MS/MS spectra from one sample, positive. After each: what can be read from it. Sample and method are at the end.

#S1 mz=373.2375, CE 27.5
55.0188 = 5 [C3H3O+] / 57.0344 = 5 [C3H5O+] / 67.0550 = 4 [C5H7+] / 79.0548 = 6 [C6H7+] / 81.0705 = 7 [C6H9+] / 87.0448 = 19 [C4H7O2+] / 91.0548 = 9 [C7H7+] / 93.0705 = 7 [C7H9+] / 95.0496 = 5 [C6H7O+] / 95.0863 = 7 [C7H11+] / 105.0704 = 37 [C8H9+] / 107.0858 = 8 [C8H11+] / 109.0651 = 6 [C7H9O+] / 119.0859 = 9 [C9H11+] / 123.0808 = 48 [C8H11O+] / 131.0858 = 5 [C10H11+] / 133.0651 = 20 [C9H9O+] / 133.1015 = 12 [C10H13+] / 135.0804 = 5 [C9H11O+] / 137.0963 = 25 [C9H13O+] / 145.1016 = 6 [C11H13+] / 147.0805 = 10 [C10H11O+] / 151.0755 = 100 [C9H11O2+] / 153.0914 = 8 [C9H13O2+] / 161.0962 = 12 [C11H13O+] / 163.1122 = 6 [C11H15O+] / 165.0913 = 61 [C10H13O2+] / 173.1328 = 4 [C13H17+] / 181.1221 = 4 [C11H17O2+] / 189.1275 = 22 [C13H17O+] / 191.1434 = 7 [C13H19O+] / 193.1226 = 4 [C12H17O2+] / 207.1381 = 50 [C13H19O2+] / 209.1539 = 25 [C13H21O2+] / 341.2115 = 13 [C22H29O3+ (CH4O lost)] / 373.2372 = 59 [precursor]
Which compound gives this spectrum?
The ion is C23H33O4+.

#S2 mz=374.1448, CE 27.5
69.0343 = 4 [C4H5O+] / 70.0659 = 7 / 72.0816 = 3 / 79.0550 = 2 / 81.0341 = 2 / 84.0451 = 7 / 84.0815 = 5 / 85.0291 = 16 [C4H5O2+] / 86.0971 = 20 / 95.0164 = 2 / 97.0291 = 6 [C5H5O2+] / 107.0497 = 5 [C7H7O+] / 120.0809 = 3 / 127.0391 = 3 / 129.0660 = 2 / 129.1026 = 2 / 132.1022 = 5 / 135.0442 = 28 [C8H7O2+] / 138.0313 = 3 / 145.0495 = 4 / 147.0443 = 3 / 149.0235 = 5 [C8H5O3+] / 153.0547 = 100 [C8H9O3+] / 163.0392 = 20 [C9H7O3+] / 180.0868 = 3 / 181.0498 = 5 [C9H9O4+] / 182.0529 = 3 / 195.0654 = 68 [C10H11O4+] / 197.1291 = 3 / 202.0585 = 3 / 215.1391 = 6 / 243.1340 = 4
What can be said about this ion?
The ion is C16H24NO9+.

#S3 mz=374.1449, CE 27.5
61.0291 = 2 / 69.0341 = 3 / 69.0706 = 4 [C5H9+] / 70.0659 = 11 / 72.0815 = 5 / 79.0549 = 5 [C6H7+] / 81.0707 = 2 / 84.0451 = 10 / 84.0815 = 7 / 85.0291 = 16 [C4H5O2+] / 86.0971 = 56 / 91.0545 = 5 [C7H7+] / 97.0289 = 5 [C5H5O2+] / 102.0553 = 6 / 107.0494 = 5 [C7H7O+] / 127.0388 = 4 / 132.1020 = 16 / 135.0442 = 29 [C8H7O2+] / 137.0597 = 3 / 144.0806 = 3 / 145.0494 = 3 / 147.0441 = 5 [C9H7O2+] / 151.0391 = 5 [C8H7O3+] / 153.0547 = 100 [C8H9O3+] / 163.0392 = 28 [C9H7O3+] / 164.0425 = 3 / 176.1063 = 3 / 177.0912 = 6 [C11H13O2+] / 181.0492 = 10 [C9H9O4+] / 188.0708 = 4 [C11H10NO2+] / 194.1180 = 7 [C11H16NO2+] / 195.0653 = 65 [C10H11O4+] / 197.1285 = 7 / 215.1394 = 16 / 225.1239 = 3 / 243.1340 = 19
Identity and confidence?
The ion is C16H24NO9+.

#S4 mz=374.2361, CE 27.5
55.0552 = 11 [C4H7+] / 58.9957 = 9 [C2H3S+] / 67.0551 = 16 [C5H7+] / 69.0707 = 20 [C5H9+] / 70.0658 = 5 [C4H8N+] / 71.0500 = 26 [C4H7O+] / 73.0654 = 7 [C4H9O+] / 76.0223 = 18 [C2H6NS+] / 79.0549 = 23 [C6H7+] / 81.0706 = 92 [C6H9+] / 83.0860 = 9 [C6H11+] / 86.9906 = 10 [C3H3OS+] / 91.0549 = 16 [C7H7+] / 93.0705 = 58 [C7H9+] / 95.0861 = 35 [C7H11+] / 97.0653 = 5 [C6H9O+] / 97.1016 = 5 [C7H13+] / 105.0704 = 37 [C8H9+] / 107.0860 = 52 [C8H11+] / 109.1017 = 35 [C8H13+] / 119.0165 = 21 [C4H7O2S+] / 119.0859 = 54 [C9H11+] / 121.1015 = 12 [C9H13+] / 123.1173 = 17 [C9H15+] / 127.1118 = 9 [C8H15O+] / 133.1015 = 39 [C10H13+] / 135.1170 = 91 [C10H15+] / 136.0428 = 100 [C4H10NO2S+] / 147.1171 = 23 [C11H15+] / 153.1275 = 46 [C10H17O+] / 161.1327 = 8 [C12H17+] / 203.1796 = 35 [C15H23+] / 221.1894 = 14 / 338.2147 = 8 [C19H32NO2S+ (2 H2O lost)] / 356.2248 = 21 / 374.2348 = 21 [precursor]
Identity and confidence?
The ion is C19H36NO4S+.

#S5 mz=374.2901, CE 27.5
55.0551 = 59 [C4H7+] / 56.9655 = 26 / 61.0292 = 37 [C2H5O2+] / 67.0549 = 87 [C5H7+] / 69.0707 = 51 [C5H9+] / 70.0659 = 41 [C4H8N+] / 79.0549 = 51 [C6H7+] / 81.0342 = 29 [C5H5O+] / 81.0705 = 100 [C6H9+] / 83.0500 = 25 [C5H7O+] / 84.0815 = 45 [C5H10N+] / 85.0291 = 55 [C4H5O2+] / 87.0432 = 21 / 91.0549 = 37 [C7H7+] / 93.0704 = 61 [C7H9+] / 95.0497 = 49 [C6H7O+] / 95.0863 = 51 [C7H11+] / 97.0290 = 32 [C5H5O2+] / 98.9756 = 29 / 100.1127 = 39 [C6H14N+] / 107.0858 = 30 [C8H11+] / 109.0289 = 27 [C6H5O2+] / 109.0653 = 36 [C7H9O+] / 109.1015 = 75 [C8H13+] / 111.0445 = 24 [C6H7O2+] / 119.0854 = 33 [C9H11+] / 121.0646 = 26 [C8H9O+] / 121.1013 = 48 [C9H13+] / 123.0813 = 27 [C8H11O+] / 131.0012 = 28 / 131.0857 = 39 [C10H11+] / 149.0115 = 33 / 182.1546 = 20 [C11H20NO+] / 293.1317 = 76
Annotation?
The ion is C20H40NO5+.

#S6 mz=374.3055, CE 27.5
67.0551 = 3 / 69.0707 = 16 [C5H9+] / 71.0864 = 4 / 81.0705 = 4 / 84.0815 = 38 [C5H10N+] / 86.0971 = 100 [C5H12N+] / 93.0706 = 3 / 95.0497 = 4 / 95.0863 = 3 / 99.0809 = 2 / 105.0704 = 3 / 107.0859 = 3 / 109.0651 = 7 [C7H9O+] / 112.0760 = 16 [C6H10NO+] / 133.1015 = 2 / 154.1224 = 6 [C9H16NO+] / 165.1276 = 31 [C11H17O+] / 222.1852 = 5 [C14H24NO+] / 252.1967 = 3 / 260.2010 = 2 / 276.2324 = 13 [C18H30NO+ (C6H10O lost)] / 289.2167 = 2 / 356.2964 = 4 [C24H38NO+ (H2O lost)] / 374.3056 = 45 [precursor]
What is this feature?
Ion formula probably C24H40NO2+.

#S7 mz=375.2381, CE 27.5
55.0552 = 18 [C4H7+] / 57.0345 = 8 [C3H5O+] / 61.0294 = 10 [C2H5O2+] / 67.0552 = 8 [C5H7+] / 69.0344 = 29 [C4H5O+] / 69.0707 = 39 [C5H9+] / 71.0500 = 11 [C4H7O+] / 81.0343 = 12 [C5H5O+] / 81.0706 = 28 [C6H9+] / 83.0499 = 9 [C5H7O+] / 83.0862 = 9 [C6H11+] / 85.0292 = 76 [C4H5O2+] / 85.0655 = 23 [C5H9O+] / 93.0705 = 14 [C7H9+] / 95.0862 = 42 [C7H11+] / 97.0290 = 22 [C5H5O2+] / 97.1018 = 12 [C7H13+] / 99.0810 = 25 [C6H11O+] / 107.0860 = 27 [C8H11+] / 109.0288 = 11 [C6H5O2+] / 109.1016 = 16 [C8H13+] / 111.1173 = 9 [C8H15+] / 113.0966 = 9 [C7H13O+] / 121.1015 = 35 [C9H13+] / 123.1171 = 9 [C9H15+] / 125.0963 = 11 [C8H13O+] / 127.0394 = 16 [C6H7O3+] / 135.1171 = 19 [C10H15+] / 137.1328 = 19 [C10H17+] / 139.1119 = 8 [C9H15O+] / 145.0498 = 12 [C6H9O4+] / 153.1274 = 13 [C10H17O+] / 177.1640 = 100 [C13H21+] / 195.1745 = 42 [C13H23O+] / 213.1852 = 67 [C13H25O2+] / 375.2397 = 14 [precursor]
What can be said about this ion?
The ion is C19H35O7+.

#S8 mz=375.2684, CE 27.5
55.0551 = 16 [C4H7+] / 67.0552 = 24 [C5H7+] / 69.0706 = 13 [C5H9+] / 79.0549 = 32 [C6H7+] / 81.0706 = 47 [C6H9+] / 91.0548 = 49 [C7H7+] / 93.0705 = 88 [C7H9+] / 95.0498 = 33 [C6H7O+] / 95.0861 = 35 [C7H11+] / 105.0704 = 100 [C8H9+] / 107.0860 = 41 [C8H11+] / 109.0651 = 13 [C7H9O+] / 109.1015 = 19 [C8H13+] / 117.0701 = 19 [C9H9+] / 119.0859 = 82 [C9H11+] / 121.0650 = 16 [C8H9O+] / 121.1014 = 77 [C9H13+] / 129.0700 = 13 [C10H9+] / 131.0857 = 48 [C10H11+] / 133.1013 = 37 [C10H13+] / 135.1167 = 14 [C10H15+] / 142.0784 = 20 [C11H10+•] / 143.0858 = 30 [C11H11+] / 145.1013 = 60 [C11H13+] / 147.1168 = 22 [C11H15+] / 157.1013 = 48 [C12H13+] / 159.1170 = 33 [C12H15+] / 161.0963 = 12 [C11H13O+] / 169.1012 = 15 [C13H13+] / 171.1167 = 19 [C13H15+] / 173.1326 = 16 [C13H17+] / 183.1169 = 12 [C14H15+] / 187.1481 = 16 [C14H19+] / 195.1165 = 11 [C15H15+] / 209.1324 = 11 [C16H17+] / 375.2677 = 23 [precursor]
Which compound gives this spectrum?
Ion formula probably C27H35O+.

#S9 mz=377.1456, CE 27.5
53.0394 = 1 [C4H5+] / 57.0344 = 7 [C3H5O+] / 61.0292 = 3 [C2H5O2+] / 69.0343 = 14 [C4H5O+] / 71.0135 = 2 [C3H3O2+] / 71.0500 = 3 [C4H7O+] / 73.0293 = 2 [C3H5O2+] / 75.0447 = 2 [C3H7O2+] / 81.0342 = 3 [C5H5O+] / 99.0446 = 5 [C5H7O2+] / 172.0870 = 26 [C10H10N3+] / 190.0979 = 2 [C10H12N3O+] / 198.0662 = 7 [C11H8N3O+] / 200.0820 = 5 [C11H10N3O+] / 216.0770 = 15 [C11H10N3O2+] / 243.0879 = 66 [C12H11N4O2+ (*n1c2nc(=O)[nH]c(=O)c-2nc2cc(C)c(C)cc21)] / 244.0701 = 2 / 359.1341 = 3 / 377.1457 = 100 [precursor]
Best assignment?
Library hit: Riboflavin; C17H20N4O6; [M+H]+; Cc1cc2nc3c(=O)[nH]c(=O)nc-3n(CC(O)C(O)C(O)CO)c2cc1C. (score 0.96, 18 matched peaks).

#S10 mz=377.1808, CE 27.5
53.0395 = 5 [C4H5+] / 55.0551 = 2 / 57.0343 = 2 / 67.0552 = 2 / 69.0344 = 17 [C4H5O+] / 69.0707 = 3 / 70.0660 = 4 / 71.0500 = 8 [C4H7O+] / 72.0815 = 2 / 79.0549 = 2 / 81.0342 = 28 [C5H5O+] / 85.0291 = 59 [C4H5O2+] / 86.0969 = 4 / 91.0549 = 2 / 95.0859 = 2 / 97.0288 = 5 [C5H5O2+] / 99.0446 = 30 [C5H7O2+] / 103.0395 = 57 [C4H7O3+] / 107.0861 = 2 / 109.0288 = 26 [C6H5O2+] / 119.0855 = 3 / 120.0812 = 3 / 125.0964 = 3 / 127.0392 = 100 [C6H7O3+] / 145.0497 = 11 [C6H9O4+] / 187.0605 = 12 [C8H11O5+] / 253.0712 = 3 / 271.0821 = 3
What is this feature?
The ion is C17H29O9+.
Candidates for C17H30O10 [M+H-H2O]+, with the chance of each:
- CCCC(C)OC1OC(COC(=O)CC(C)(O)CC(=O)O)C(O)C(O)C1O: 11%
- something else: 89%

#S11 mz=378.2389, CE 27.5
55.0551 = 8 [C4H7+] / 70.0659 = 2 / 72.0816 = 95 [C4H10N+] / 84.0815 = 2 / 86.0971 = 100 [C5H12N+] / 91.0549 = 11 [C7H7+] / 119.0494 = 2 / 120.0811 = 69 [C8H10N+] / 147.0442 = 9 [C9H7O2+] / 166.0865 = 8 [C9H12NO2+] / 185.1650 = 63 [C10H21N2O+] / 213.1599 = 36 [C11H21N2O2+] / 219.1495 = 20 [C13H19N2O+] / 247.1447 = 10 [C14H19N2O2+] / 265.1548 = 5 [C14H21N2O3+] / 279.1711 = 7 [C15H23N2O3+ (C5H9NO lost)]
Which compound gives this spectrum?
C20H32N3O4+; most likely C20H31N3O4 as [M+H]+. No structure assigned. Class: Polypeptides.
Candidates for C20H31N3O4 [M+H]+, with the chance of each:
- Ile-Val-Phe, CCC(C)C(N)C(=O)NC(C(=O)NC(Cc1ccccc1)C(=O)O)C(C)C: 44%
- Leu-Val-Phe, CC(C)CC(N)C(=O)NC(C(=O)NC(Cc1ccccc1)C(=O)O)C(C)C: 4%
- Val-Ile-Phe, CCC(C)C(NC(=O)C(N)C(C)C)C(=O)NC(Cc1ccccc1)C(=O)O: 3%
- something else: 49%

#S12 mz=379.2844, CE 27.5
55.0546 = 6 [C4H7+] / 57.0702 = 4 [C4H9+] / 67.0551 = 7 [C5H7+] / 69.0701 = 19 [C5H9+] / 79.0550 = 8 [C6H7+] / 81.0706 = 13 [C6H9+] / 85.0655 = 5 [C5H9O+] / 91.0549 = 8 [C7H7+] / 93.0705 = 18 [C7H9+] / 95.0861 = 11 [C7H11+] / 97.0654 = 4 / 101.0966 = 9 [C6H13O+] / 105.0703 = 7 [C8H9+] / 107.0860 = 20 [C8H11+] / 109.0652 = 6 [C7H9O+] / 109.1017 = 3 / 119.0857 = 6 [C9H11+] / 121.1016 = 9 [C9H13+] / 123.0806 = 5 [C8H11O+] / 135.0806 = 23 [C9H11O+] / 135.1169 = 4 [C10H15+] / 139.0756 = 6 [C8H11O2+] / 147.1171 = 5 [C11H15+] / 149.0960 = 4 / 149.1328 = 5 [C11H17+] / 152.0832 = 3 / 165.0913 = 21 [C10H13O2+] / 165.1274 = 5 [C11H17O+] / 177.1277 = 13 [C12H17O+] / 179.1436 = 4 [C12H19O+] / 181.1589 = 5 [C12H21O+] / 191.1435 = 4 / 201.1486 = 4 [C11H21O3+] / 209.1537 = 9 [C13H21O2+] / 347.2583 = 100 [C22H35O3+ (CH4O lost)] / 379.2847 = 27 [precursor]
Annotation?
The ion is C23H39O4+.

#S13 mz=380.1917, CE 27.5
55.0187 = 7 [C3H3O+] / 55.0551 = 10 [C4H7+] / 67.0551 = 36 [C5H7+] / 69.0343 = 30 [C4H5O+] / 70.0659 = 24 / 71.0499 = 79 [C4H7O+] / 72.0816 = 11 / 79.0550 = 13 [C6H7+] / 81.0342 = 11 [C5H5O+] / 81.0706 = 11 [C6H9+] / 84.0814 = 15 / 85.0291 = 35 [C4H5O2+] / 86.0971 = 16 / 87.0448 = 39 [C4H7O2+] / 91.0548 = 52 [C7H7+] / 93.0704 = 59 [C7H9+] / 95.0496 = 11 [C6H7O+] / 95.0861 = 100 [C7H11+] / 97.0288 = 8 [C5H5O2+] / 105.0703 = 9 [C8H9+] / 107.0861 = 7 [C8H11+] / 109.1016 = 23 [C8H13+] / 111.0807 = 12 [C7H11O+] / 115.0394 = 40 [C5H7O3+] / 119.0859 = 78 [C9H11+] / 120.0812 = 8 / 127.0391 = 11 [C6H7O3+] / 129.1025 = 8 / 137.0963 = 45 [C9H13O+] / 141.0551 = 9 [C7H9O3+] / 147.0807 = 18 [C10H11O+] / 155.1068 = 32 [C9H15O2+] / 165.0912 = 31 [C10H13O2+] / 169.0862 = 9 [C9H13O3+] / 183.1017 = 39 [C10H15O3+] / 201.1122 = 62 [C10H17O4+]
Which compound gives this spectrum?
The ion is C16H30NO9+.

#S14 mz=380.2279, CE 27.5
55.0551 = 7 [C4H7+] / 67.0551 = 10 [C5H7+] / 69.0342 = 4 [C4H5O+] / 69.0706 = 4 [C5H9+] / 71.0498 = 2 [C4H7O+] / 79.0550 = 5 [C6H7+] / 81.0706 = 44 [C6H9+] / 83.0498 = 2 [C5H7O+] / 83.0862 = 8 [C6H11+] / 85.0291 = 14 [C4H5O2+] / 91.0548 = 8 [C7H7+] / 93.0705 = 8 [C7H9+] / 95.0861 = 8 [C7H11+] / 97.0289 = 3 [C5H5O2+] / 105.0704 = 19 [C8H9+] / 107.0860 = 7 [C8H11+] / 109.0651 = 2 [C7H9O+] / 119.0860 = 9 [C9H11+] / 121.1014 = 20 [C9H13+] / 123.1171 = 100 [C9H15+] / 127.0392 = 3 [C6H7O3+] / 137.1325 = 5 [C10H17+] / 147.1169 = 56 [C11H15+] / 165.1276 = 70 [C11H17O+] / 183.1382 = 25 [C11H19O2+] / 201.1479 = 6
What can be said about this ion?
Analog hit: 2-[2-[(Z)-pent-2-enyl]-3-[3,4,5-trihydroxy-6-(hydroxymethyl)oxan-2-yl]oxycyclopentyl]acetic acid | CCC=CCC1C(CC(=O)O)CCC1OC1OC(CO)C(O)C(O)C1O | [M+NH4]+ | delta -12.0000 | -C. Ion C17H34NO8+, neutral C17H30O8. Treat the relationship as a lead only.

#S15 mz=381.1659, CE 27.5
67.0548 = 7 [C5H7+] / 69.0343 = 6 [C4H5O+] / 70.0659 = 15 [C4H8N+] / 81.0705 = 9 [C6H9+] / 84.0815 = 13 [C5H10N+] / 85.0288 = 6 [C4H5O2+] / 86.0970 = 10 [C5H12N+] / 95.0860 = 7 [C7H11+] / 109.1015 = 6 [C8H13+] / 172.0757 = 7 [C11H10NO+] / 184.0758 = 17 [C12H10NO+] / 186.0907 = 6 / 198.0916 = 11 [C13H12NO+] / 200.0707 = 18 [C12H10NO2+] / 201.1024 = 11 [C12H13N2O+] / 211.0863 = 6 / 215.1181 = 13 [C13H15N2O+] / 217.0977 = 9 [C12H13N2O2+] / 226.0870 = 7 / 227.0812 = 13 / 228.0652 = 6 / 229.0971 = 37 [C13H13N2O2+] / 243.1130 = 27 [C14H15N2O2+] / 245.0924 = 50 [C13H13N2O3+] / 253.0975 = 16 [C15H13N2O2+] / 257.0926 = 18 / 271.1079 = 100 [C15H15N2O3+] / 281.0924 = 24 [C16H13N2O3+] / 287.1028 = 40 [C15H15N2O4+ (C3H10O3 lost)] / 299.1028 = 81 [C16H15N2O4+ (C2H10O3 lost)] / 303.1336 = 6 / 313.1170 = 8 / 317.1134 = 18 [C16H17N2O5+ (C2H8O2 lost)] / 319.1290 = 13 [C16H19N2O5+ (C2H6O2 lost)] / 331.1288 = 50 [C17H19N2O5+ (CH6O2 lost)] / 349.1394 = 70 [C17H21N2O6+ (CH4O lost)]
Identity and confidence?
C18H25N2O7+; most likely C18H24N2O7 as [M+H]+. No structure assigned.

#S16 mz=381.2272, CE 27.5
55.0188 = 38 [C3H3O+] / 55.0552 = 28 [C4H7+] / 57.0344 = 40 [C3H5O+] / 67.0551 = 84 [C5H7+] / 69.0707 = 25 [C5H9+] / 79.0550 = 73 [C6H7+] / 81.0706 = 75 [C6H9+] / 83.0499 = 34 [C5H7O+] / 91.0549 = 84 [C7H7+] / 93.0705 = 63 [C7H9+] / 95.0498 = 84 [C6H7O+] / 95.0861 = 45 [C7H11+] / 105.0704 = 82 [C8H9+] / 107.0496 = 100 [C7H7O+] / 107.0860 = 40 [C8H11+] / 109.0652 = 47 [C7H9O+] / 109.1017 = 20 [C8H13+] / 117.0702 = 40 [C9H9+] / 119.0859 = 52 [C9H11+] / 121.0650 = 32 [C8H9O+] / 123.0807 = 22 [C8H11O+] / 129.0704 = 20 [C10H9+] / 131.0857 = 53 [C10H11+] / 133.0651 = 41 [C9H9O+] / 133.1013 = 32 [C10H13+] / 135.0806 = 26 [C9H11O+] / 143.0860 = 22 [C11H11+] / 145.0649 = 26 [C10H9O+] / 145.1014 = 38 [C11H13+] / 147.0807 = 46 [C10H11O+] / 151.0756 = 20 [C9H11O2+] / 161.0961 = 26 [C11H13O+] / 173.0964 = 26 [C12H13O+] / 233.1537 = 55 [C15H21O2+] / 307.1914 = 31 [C18H27O4+ (C3H6O2 lost)] / 335.1861 = 47 [C19H27O5+ (C2H6O lost)]
What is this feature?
The ion is C21H33O6+.

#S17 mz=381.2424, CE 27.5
67.0551 = 4 [C5H7+] / 79.0549 = 5 [C6H7+] / 81.0706 = 7 [C6H9+] / 91.0548 = 8 [C7H7+] / 93.0705 = 7 [C7H9+] / 95.0497 = 13 [C6H7O+] / 95.0862 = 4 [C7H11+] / 105.0703 = 13 [C8H9+] / 107.0859 = 4 [C8H11+] / 109.0651 = 6 [C7H9O+] / 117.0703 = 3 [C9H9+] / 119.0858 = 9 [C9H11+] / 121.1014 = 4 [C9H13+] / 123.0807 = 6 [C8H11O+] / 131.0858 = 8 [C10H11+] / 133.0648 = 3 [C9H9O+] / 133.1014 = 7 [C10H13+] / 135.0806 = 5 [C9H11O+] / 142.0778 = 3 [C11H10+•] / 143.0857 = 6 [C11H11+] / 145.1012 = 8 [C11H13+] / 147.0806 = 6 [C10H11O+] / 151.0755 = 7 [C9H11O2+] / 157.1012 = 6 [C12H13+] / 159.0806 = 3 [C11H11O+] / 159.1170 = 5 [C12H15+] / 161.0963 = 7 [C11H13O+] / 165.0915 = 3 [C10H13O2+] / 169.1014 = 3 [C13H13+] / 171.1171 = 4 [C13H15+] / 173.0963 = 15 [C12H13O+] / 173.1324 = 4 [C13H17+] / 183.1172 = 4 [C14H15+] / 201.1278 = 3 [C14H17O+] / 207.1168 = 3 [C16H15+] / 381.2426 = 100 [precursor]
What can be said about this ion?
The ion is C25H33O3+. Class: Prenol lipids.

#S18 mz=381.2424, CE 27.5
67.0551 = 4 [C5H7+] / 79.0549 = 7 [C6H7+] / 81.0705 = 9 [C6H9+] / 91.0548 = 8 [C7H7+] / 93.0704 = 9 [C7H9+] / 95.0498 = 15 [C6H7O+] / 95.0861 = 4 [C7H11+] / 105.0703 = 14 [C8H9+] / 107.0860 = 5 [C8H11+] / 109.0652 = 5 [C7H9O+] / 117.0702 = 3 [C9H9+] / 119.0859 = 10 [C9H11+] / 121.0655 = 4 [C8H9O+] / 121.1016 = 3 [C9H13+] / 123.0808 = 6 [C8H11O+] / 129.0698 = 3 [C10H9+] / 131.0857 = 8 [C10H11+] / 133.1013 = 7 [C10H13+] / 135.0807 = 5 [C9H11O+] / 143.0858 = 6 [C11H11+] / 145.1014 = 9 [C11H13+] / 147.0807 = 5 [C10H11O+] / 149.0963 = 4 [C10H13O+] / 151.0756 = 7 [C9H11O2+] / 157.1011 = 7 [C12H13+] / 159.0806 = 4 [C11H11O+] / 161.0963 = 9 [C11H13O+] / 169.1013 = 4 [C13H13+] / 171.1166 = 4 [C13H15+] / 173.0965 = 14 [C12H13O+] / 173.1323 = 4 [C13H17+] / 183.1171 = 4 [C14H15+] / 189.1272 = 3 [C13H17O+] / 199.1121 = 3 [C14H15O+] / 201.1281 = 4 [C14H17O+] / 381.2426 = 100 [precursor]
What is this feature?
The ion is C25H33O3+.

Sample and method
Species named by the depositors: Begonia cucullata
Mass spectrometer: Q Exactive
Title: Reference metabolome of Begonia cucullata, several tissues, redundant spectra removed
